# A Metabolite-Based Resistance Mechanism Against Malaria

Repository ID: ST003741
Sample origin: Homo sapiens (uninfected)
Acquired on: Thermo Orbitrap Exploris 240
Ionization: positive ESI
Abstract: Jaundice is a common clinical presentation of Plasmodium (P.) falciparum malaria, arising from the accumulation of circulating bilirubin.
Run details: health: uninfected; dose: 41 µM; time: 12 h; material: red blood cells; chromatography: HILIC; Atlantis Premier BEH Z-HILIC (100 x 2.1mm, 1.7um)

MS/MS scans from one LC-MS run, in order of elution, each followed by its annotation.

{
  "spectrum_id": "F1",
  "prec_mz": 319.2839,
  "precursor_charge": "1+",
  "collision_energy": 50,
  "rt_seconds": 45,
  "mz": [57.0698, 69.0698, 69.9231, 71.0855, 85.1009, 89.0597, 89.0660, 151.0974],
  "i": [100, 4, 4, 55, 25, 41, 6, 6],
  "assignment": ["C4H9+", "C5H9+", "", "C5H11+", "C6H13+", "", "", ""]
}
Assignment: C18H38O4, seen as [M+H]+. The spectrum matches Triethylene Glycol Monododecyl Ether, CCCCCCCCCCCCOCCOCCOCCO (MSI level 2). Branching and double-bond position are not determined by this spectrum.

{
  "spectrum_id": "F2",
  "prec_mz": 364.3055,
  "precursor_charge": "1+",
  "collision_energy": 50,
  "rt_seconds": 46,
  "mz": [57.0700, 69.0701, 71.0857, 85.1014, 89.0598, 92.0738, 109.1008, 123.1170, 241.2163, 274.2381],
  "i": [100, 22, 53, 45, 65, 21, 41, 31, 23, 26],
  "assignment": ["C4H9+", "C5H9+", "C5H11+", "C6H13+", "", "", "C8H13+", "C9H15+", "", "C15H32NO3+ (C4H10O2 lost)"]
}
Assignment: The ion is C19H42NO5+. Class: Fatty Acyls.

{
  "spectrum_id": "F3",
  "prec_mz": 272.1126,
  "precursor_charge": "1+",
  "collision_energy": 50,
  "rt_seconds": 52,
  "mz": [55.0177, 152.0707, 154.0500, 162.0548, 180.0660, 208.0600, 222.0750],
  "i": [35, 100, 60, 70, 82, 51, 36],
  "assignment": ["C3H3O+", "C8H10NO2+", "C7H8NO3+", "C9H8NO2+", "C9H10NO3+ (C3H8O3 lost)", "C10H10NO4+ (C2H8O2 lost)", ""]
}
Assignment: C12H18NO6+; most likely C12H17NO6 as [M+H]+. No structure assigned.

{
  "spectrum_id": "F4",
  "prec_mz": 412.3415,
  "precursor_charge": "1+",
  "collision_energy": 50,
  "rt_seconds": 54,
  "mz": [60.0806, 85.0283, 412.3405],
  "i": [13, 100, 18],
  "assignment": ["C3H10N+", "C4H5O2+", "precursor"]
}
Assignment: Level 3: CAR 17:1 | C24H45NO4 | [M+H]+.

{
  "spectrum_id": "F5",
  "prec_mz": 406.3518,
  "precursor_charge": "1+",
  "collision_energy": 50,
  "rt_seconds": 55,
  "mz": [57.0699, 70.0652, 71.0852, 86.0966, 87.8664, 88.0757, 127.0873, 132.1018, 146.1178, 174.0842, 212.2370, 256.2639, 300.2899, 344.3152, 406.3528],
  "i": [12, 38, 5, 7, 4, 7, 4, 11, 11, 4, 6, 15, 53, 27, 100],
  "assignment": ["C4H9+", "C4H8N+", "C5H11+", "C5H12N+", "", "C4H10NO+", "", "C6H14NO2+", "C7H16NO2+", "", "C14H30N+", "C16H34NO+", "C18H38NO2+", "C20H42NO3+ (C2H6O2 lost)", "precursor"]
}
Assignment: The ion is C22H48NO5+. Class: Organonitrogen compounds.

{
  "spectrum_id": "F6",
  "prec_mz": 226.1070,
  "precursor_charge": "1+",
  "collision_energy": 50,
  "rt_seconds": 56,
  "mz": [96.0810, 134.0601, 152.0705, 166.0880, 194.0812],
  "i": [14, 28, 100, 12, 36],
  "assignment": ["C6H10N+", "C8H8NO+ (C3H8O3 lost)", "C8H10NO2+ (C3H6O2 lost)", "", "C10H12NO3+ (CH4O lost)"]
}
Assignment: The ion is C11H16NO4+.

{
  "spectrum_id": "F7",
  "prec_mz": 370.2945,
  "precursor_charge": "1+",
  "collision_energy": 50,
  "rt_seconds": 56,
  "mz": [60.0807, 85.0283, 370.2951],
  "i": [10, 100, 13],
  "assignment": ["C3H10N+", "C4H5O2+", "precursor"]
}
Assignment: The ion is C21H40NO4+.

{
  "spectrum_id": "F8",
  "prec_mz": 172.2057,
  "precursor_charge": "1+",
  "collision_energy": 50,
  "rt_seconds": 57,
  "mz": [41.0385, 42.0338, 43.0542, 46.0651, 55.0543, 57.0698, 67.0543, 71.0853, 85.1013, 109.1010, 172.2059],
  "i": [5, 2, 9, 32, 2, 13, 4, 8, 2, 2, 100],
  "assignment": ["C3H5+", "", "C3H7+", "C2H8N+", "C4H7+", "C4H9+", "", "C5H11+", "C6H13+ (C5H13N lost)", "", "precursor"]
}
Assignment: C11H26N+; most likely C11H25N as [M+H]+. No structure assigned. Class: Organonitrogen compounds.
Possible structures for C11H25N [M+H]+ (probability): 0.46 N,N-dimethylnonan-1-amine, CCCCCCCCCN(C)C | 0.54 not listed

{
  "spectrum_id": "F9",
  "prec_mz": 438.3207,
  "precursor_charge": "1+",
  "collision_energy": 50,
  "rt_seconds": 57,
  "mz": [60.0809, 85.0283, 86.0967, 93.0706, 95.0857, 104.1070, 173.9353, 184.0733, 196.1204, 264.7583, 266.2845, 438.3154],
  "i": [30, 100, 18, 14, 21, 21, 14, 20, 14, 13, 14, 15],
  "assignment": ["C3H10N+", "C4H5O2+", "C5H12N+", "C7H9+", "C7H11+", "C5H14NO+", "", "C9H12O4+•", "", "", "C18H36N+", ""]
}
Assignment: Level 3: CAR 18:3;O | C25H43NO5 | [M+H]+. The places of the oxygens and of any double bond are not determined.

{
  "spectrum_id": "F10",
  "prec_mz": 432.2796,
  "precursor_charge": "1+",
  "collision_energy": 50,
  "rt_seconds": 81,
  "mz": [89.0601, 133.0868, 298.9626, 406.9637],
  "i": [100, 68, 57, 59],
  "assignment": ["C4H9O2+", "C6H13O3+", "", ""]
}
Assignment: The ion is C18H42NO10+.

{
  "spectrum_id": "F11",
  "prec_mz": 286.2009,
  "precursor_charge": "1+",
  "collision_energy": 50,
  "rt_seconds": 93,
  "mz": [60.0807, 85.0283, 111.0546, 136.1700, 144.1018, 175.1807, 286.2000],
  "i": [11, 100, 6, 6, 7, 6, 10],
  "assignment": ["C3H10N+", "C4H5O2+", "", "", "C7H14NO2+", "", "precursor"]
}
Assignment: The ion is C15H28NO4+.

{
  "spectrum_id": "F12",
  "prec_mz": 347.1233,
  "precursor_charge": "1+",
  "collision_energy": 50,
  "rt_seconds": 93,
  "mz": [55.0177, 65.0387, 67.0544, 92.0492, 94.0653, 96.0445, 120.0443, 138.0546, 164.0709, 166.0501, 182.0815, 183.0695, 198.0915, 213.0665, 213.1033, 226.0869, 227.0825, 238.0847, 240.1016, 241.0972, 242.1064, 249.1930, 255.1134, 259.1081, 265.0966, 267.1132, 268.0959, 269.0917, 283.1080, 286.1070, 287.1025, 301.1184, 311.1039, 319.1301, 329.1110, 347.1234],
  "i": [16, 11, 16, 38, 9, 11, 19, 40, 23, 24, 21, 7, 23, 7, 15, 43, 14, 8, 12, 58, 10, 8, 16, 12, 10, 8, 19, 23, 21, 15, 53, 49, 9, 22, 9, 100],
  "assignment": ["C3H3O+", "C5H5+", "C5H7+", "C6H6N+", "C6H8N+", "C5H6NO+", "C7H6NO+", "C7H8NO2+", "C9H10NO2+", "C8H8NO3+", "C9H12NO3+", "", "C13H12NO+", "C12H9N2O2+", "", "C14H12NO2+", "", "", "C15H14NO2+", "C14H13N2O2+", "", "", "C15H15N2O2+ (C2H4O4 lost)", "C14H15N2O3+ (C3H4O3 lost)", "C16H13N2O2+ (CH6O4 lost)", "C16H15N2O2+ (CH4O4 lost)", "C16H14NO3+ (CH5NO3 lost)", "C15H13N2O3+ (C2H6O3 lost)", "C16H15N2O3+ (CH2O2 + H2O lost)", "C16H16NO4+ (CH3NO2 lost)", "C15H15N2O4+ (C2H4O2 lost)", "C16H17N2O4+ (CH2O2 lost)", "", "", "", "precursor"]
}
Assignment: C17H19N2O6+; most likely C17H18N2O6 as [M+H]+. No structure assigned.
